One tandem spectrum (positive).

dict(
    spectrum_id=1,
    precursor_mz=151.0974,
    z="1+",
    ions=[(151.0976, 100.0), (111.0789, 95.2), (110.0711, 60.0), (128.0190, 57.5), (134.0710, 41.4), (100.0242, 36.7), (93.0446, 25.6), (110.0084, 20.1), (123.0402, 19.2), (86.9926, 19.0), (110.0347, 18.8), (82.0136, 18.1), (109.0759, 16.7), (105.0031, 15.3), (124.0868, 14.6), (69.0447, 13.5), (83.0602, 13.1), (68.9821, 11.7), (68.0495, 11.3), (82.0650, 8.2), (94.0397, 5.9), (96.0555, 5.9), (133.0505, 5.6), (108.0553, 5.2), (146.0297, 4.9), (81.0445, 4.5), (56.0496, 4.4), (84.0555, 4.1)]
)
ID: The ion is C7H11N4+. Confidence 0.97. Elutes at 5.6 min.
Peak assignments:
- 151.0976: C7H11N4+ precursor
- 134.0710: C7H8N3+
- 124.0868: C6H10N3+
- 110.0711: C5H8N3+
- 109.0759: C6H9N2+
- 108.0553: C5H6N3+
- 96.0555: C4H6N3+
- 94.0397: C4H4N3+
- 93.0446: C5H5N2+
- 84.0555: C3H6N3+
- 83.0602: C4H7N2+
- 82.0650: C5H8N+
- 81.0445: C4H5N2+
- 69.0447: C3H5N2+
- 68.0495: C4H6N+
- 56.0496: C3H6N+

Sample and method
Organism or sample type: Mus musculus
MS platform: Q Exactive
Method: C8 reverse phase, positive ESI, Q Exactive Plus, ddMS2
Material: stomach tissue
Dataset: Mice GIMap Stomach Positive
